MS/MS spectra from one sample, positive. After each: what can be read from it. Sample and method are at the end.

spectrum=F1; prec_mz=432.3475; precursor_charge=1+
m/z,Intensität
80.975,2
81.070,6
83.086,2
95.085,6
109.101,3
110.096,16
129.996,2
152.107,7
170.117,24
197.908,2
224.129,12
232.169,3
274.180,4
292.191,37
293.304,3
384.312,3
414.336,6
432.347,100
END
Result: Composition C27H46NO3+; not identified further. Confidence 0.99. Elutes at 9.8 min.
Ranked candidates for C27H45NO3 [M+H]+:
- Peimine, CC1CCC2N(C1)CC1C3CC4C(CC(O)C5CC(O)CCC54C)C3CCC1C2(C)O (6%)
- decyl 4-(decanoylamino)benzoate, CCCCCCCCCCOC(=O)c1ccc(NC(=O)CCCCCCCCC)cc1 (4%)
- CC1CCC2C(C)C3CCC4(O)C(CC5C4CC(O)C4CC(O)CCC45C)C3CN2C1 (3%)
- CC(C)CCCC(C)C1CCC2C3CC(=NO)C4=CC(O)C(O)CC4(C)C3CCC12C (3%)
- none of these (84%)
Assigned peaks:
- 432.347: precursor
- 414.336: C27H44NO2+ loss of H2O
- 292.191: C17H26NO3+
- 274.180: C17H24NO2+
- 232.169: C15H22NO+
- 224.129: C12H18NO3+
- 170.117: C9H16NO2+
- 152.107: C9H14NO+
- 110.096: C7H12N+
- 109.101: C8H13+
- 95.085: C7H11+
- 83.086: C6H11+
- 81.070: C6H9+

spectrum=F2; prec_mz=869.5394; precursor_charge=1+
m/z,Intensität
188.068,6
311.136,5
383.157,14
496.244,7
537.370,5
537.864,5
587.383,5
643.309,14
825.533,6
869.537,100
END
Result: Not annotated. Elutes at 10.0 min.

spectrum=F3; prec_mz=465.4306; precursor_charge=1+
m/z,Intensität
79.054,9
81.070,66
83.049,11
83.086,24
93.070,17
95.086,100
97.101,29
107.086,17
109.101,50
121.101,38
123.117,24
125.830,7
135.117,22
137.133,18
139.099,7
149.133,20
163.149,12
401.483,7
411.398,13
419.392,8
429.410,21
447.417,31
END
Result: Composition C30H57O3+; not identified further. Confidence 0.99. Elutes at 10.1 min.
Assigned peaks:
- 429.410: C30H53O+ loss of 2 H2O
- 411.398: C30H51+ loss of 3 H2O
- 163.149: C12H19+
- 149.133: C11H17+
- 137.133: C10H17+
- 135.117: C10H15+
- 123.117: C9H15+
- 121.101: C9H13+
- 109.101: C8H13+
- 107.086: C8H11+
- 97.101: C7H13+
- 95.086: C7H11+
- 93.070: C7H9+
- 83.086: C6H11+
- 83.049: C5H7O+
- 81.070: C6H9+
- 79.054: C6H7+

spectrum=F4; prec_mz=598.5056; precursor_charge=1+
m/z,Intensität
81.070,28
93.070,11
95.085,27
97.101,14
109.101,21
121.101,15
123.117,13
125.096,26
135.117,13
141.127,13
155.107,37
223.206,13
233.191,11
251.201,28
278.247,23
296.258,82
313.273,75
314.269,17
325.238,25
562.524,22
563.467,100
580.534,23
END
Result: Composition C35H68NO6+; not identified further. Class: Glycerolipids. Confidence 0.96. Elutes at 10.5 min.
Assigned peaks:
- 563.467: C35H63O5+ loss of H2O + NH3
- 325.238: C19H33O4+
- 314.269: C18H36NO3+
- 313.273: C19H37O3+
- 296.258: C18H34NO2+
- 278.247: C18H32NO+
- 251.201: C16H27O2+
- 223.206: C15H27O+
- 155.107: C9H15O2+
- 141.127: C9H17O+
- 135.117: C10H15+
- 125.096: C8H13O+
- 123.117: C9H15+
- 121.101: C9H13+
- 109.101: C8H13+
- 97.101: C7H13+
- 95.085: C7H11+
- 93.070: C7H9+
- 81.070: C6H9+

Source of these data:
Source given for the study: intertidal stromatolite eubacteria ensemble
Mass spectrometer: Q Exactive
Preparation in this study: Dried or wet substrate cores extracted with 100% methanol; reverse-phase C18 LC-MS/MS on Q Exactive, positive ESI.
Extract: methanol (100%)
Setting: Middle of pool
Material: stromatolite substrate core
Time: day 2
Core depth: middle
Method: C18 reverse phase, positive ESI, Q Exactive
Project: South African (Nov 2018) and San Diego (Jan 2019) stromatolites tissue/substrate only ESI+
